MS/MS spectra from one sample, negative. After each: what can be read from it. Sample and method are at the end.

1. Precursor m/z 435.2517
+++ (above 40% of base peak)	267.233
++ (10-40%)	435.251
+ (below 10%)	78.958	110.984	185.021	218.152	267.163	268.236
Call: [M-H]- of LPA 18:1, C21H41O7P. Confidence 0.94. Retention time: 604 s. Collision energy 40.
Fragment ions: m/z 435.251 C21H40O7P- precursor; m/z 267.233 C17H31O2- loss of C4H9O5P

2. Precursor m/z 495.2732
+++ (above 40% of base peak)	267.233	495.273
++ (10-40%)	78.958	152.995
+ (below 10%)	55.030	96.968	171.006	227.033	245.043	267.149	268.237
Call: Fragments are those of a lysophosphatidylglycerol. Mass fits LPG 17:1, C23H45O9P, as [M-H]-. Retention time: 596 s. Collision energy 40.
Fragment ions: m/z 495.273 C23H44O9P- precursor; m/z 267.233 C17H31O2-; m/z 152.995 C3H6O5P-; m/z 78.958 O3P-

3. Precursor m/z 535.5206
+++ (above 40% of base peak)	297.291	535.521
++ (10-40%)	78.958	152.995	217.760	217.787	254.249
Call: Likely formula C34H68N2O2 ([M-H]-, ion C34H67N2O2-). Confidence 0.94. Retention time: 580 s. Collision energy 40.
Possible structures for C34H68N2O2 [M-H]- (probability): N-[2-(hexadecanoylamino)ethyl]hexadecanamide, CCCCCCCCCCCCCCCC(=O)NCCNC(=O)CCCCCCCCCCCCCCC, p=31%; none of these, p=69%
Fragment ions: m/z 535.521 C34H67N2O2- precursor; m/z 297.291 C18H37N2O-; m/z 254.249 C16H32NO-

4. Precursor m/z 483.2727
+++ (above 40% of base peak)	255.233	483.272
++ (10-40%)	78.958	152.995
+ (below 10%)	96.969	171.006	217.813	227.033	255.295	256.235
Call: Lipid: LPG 16:0 (C22H45O9P, [M-H]-). Retention time: 601 s. Collision energy 40.
Fragment ions: m/z 483.272 C22H44O9P- precursor; m/z 255.233 C16H31O2-; m/z 152.995 C3H6O5P-; m/z 78.958 O3P-

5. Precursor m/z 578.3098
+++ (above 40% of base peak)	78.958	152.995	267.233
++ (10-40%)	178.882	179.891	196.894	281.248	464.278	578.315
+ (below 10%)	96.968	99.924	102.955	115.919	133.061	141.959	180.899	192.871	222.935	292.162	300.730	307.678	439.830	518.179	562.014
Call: [M-H]- of PS 21:1, C27H50NO10P. Confidence 0.91. Retention time: 574 s. Collision energy 40.
Fragment ions: m/z 578.315 C27H49NO10P- precursor; m/z 464.278 C22H43NO7P- loss of C5H6O3; m/z 281.248 C18H33O2-; m/z 267.233 C17H31O2-; m/z 152.995 C3H6O5P-; m/z 96.968 H2O4P-; m/z 78.958 O3P-

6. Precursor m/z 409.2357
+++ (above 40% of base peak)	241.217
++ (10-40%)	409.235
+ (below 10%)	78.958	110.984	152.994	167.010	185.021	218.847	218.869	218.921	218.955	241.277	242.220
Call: Likely formula C19H39O7P ([M-H]-, ion C19H38O7P-). Confidence 0.81. Retention time: 572 s. Collision energy 40.
Possible structures for C19H39O7P [M-H]- (probability): CCCCCCCCCCCCCCC(=O)OCC(O)COP(=O)(O)OC (in silico), p=12%; CCC(C)CCCCCCCCCCC(=O)OCC(O)COP(=O)(O)OC (in silico), p=5%; none of these, p=83%
Fragment ions: m/z 409.235 C19H38O7P- precursor; m/z 241.217 C15H29O2- loss of C4H9O5P

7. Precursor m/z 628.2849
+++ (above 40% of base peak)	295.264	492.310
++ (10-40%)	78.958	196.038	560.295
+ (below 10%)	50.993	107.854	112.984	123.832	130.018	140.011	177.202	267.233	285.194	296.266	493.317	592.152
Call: The ion is C28H48NNaO11P-. This ion alone may not settle the call. Confidence 0.91. Retention time: 604 s. Collision energy 40.
Fragment ions: m/z 295.264 C19H35O2-; m/z 267.233 C17H31O2-; m/z 112.984 C2H2NaO4-; m/z 78.958 O3P-

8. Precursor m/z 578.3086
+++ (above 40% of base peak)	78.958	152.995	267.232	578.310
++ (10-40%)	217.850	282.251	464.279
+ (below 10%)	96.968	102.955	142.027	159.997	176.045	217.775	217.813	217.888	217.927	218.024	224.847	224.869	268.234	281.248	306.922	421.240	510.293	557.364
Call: [M-H]- of PS 21:1, C27H50NO10P. Confidence 0.92. Retention time: 597 s. Collision energy 40.
Fragment ions: m/z 578.310 C27H49NO10P- precursor; m/z 464.279 C22H43NO7P- loss of C5H6O3; m/z 281.248 C18H33O2-; m/z 267.232 C17H31O2-; m/z 152.995 C3H6O5P-; m/z 96.968 H2O4P-; m/z 78.958 O3P-

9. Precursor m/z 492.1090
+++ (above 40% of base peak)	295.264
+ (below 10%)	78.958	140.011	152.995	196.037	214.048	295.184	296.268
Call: Unassigned. Retention time: 605 s. Collision energy 40.

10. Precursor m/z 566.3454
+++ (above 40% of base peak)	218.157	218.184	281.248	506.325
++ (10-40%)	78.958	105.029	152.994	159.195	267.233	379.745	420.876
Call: lysophosphatidylcholine; LPC 18:1; C26H52NO7P; [M+HCOO]-. The chain is known only by its carbons and double bonds. Retention time: 578 s. Collision energy 40.
Fragment ions: m/z 506.325 C25H49NO7P- loss of C2H4O2; m/z 281.248 C18H33O2-; m/z 267.233 C17H31O2-; m/z 152.994 C3H6O5P-; m/z 78.958 O3P-

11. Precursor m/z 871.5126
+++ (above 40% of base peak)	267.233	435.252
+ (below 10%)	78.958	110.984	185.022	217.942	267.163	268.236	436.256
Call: The ion is C42H81O14P2-. This ion alone may not settle the call. Confidence 0.96. Retention time: 599 s. Collision energy 40.
Fragment ions: m/z 267.233 C17H31O2-

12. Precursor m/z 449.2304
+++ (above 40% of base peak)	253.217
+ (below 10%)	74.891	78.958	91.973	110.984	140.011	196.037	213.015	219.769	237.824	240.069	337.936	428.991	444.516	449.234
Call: The ion is C21H38O8P-. Likely class: Glycerophospholipids. Confidence 0.96. Retention time: 575 s. Collision energy 40.
Fragment ions: m/z 449.234 C21H38O8P- precursor; m/z 253.217 C16H29O2- loss of C5H9O6P; m/z 110.984 CH4O4P-; m/z 78.958 O3P-

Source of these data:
Species: Edwardsiella tarda
Mass spectrometer: Agilent 6470A
Sample: medium: M9 minimal medium; strain: ATCC 15947; material: Bacterial cells; treatment: exogenous L-arginine; time: 5 h; sample source: Wild-type
Dataset: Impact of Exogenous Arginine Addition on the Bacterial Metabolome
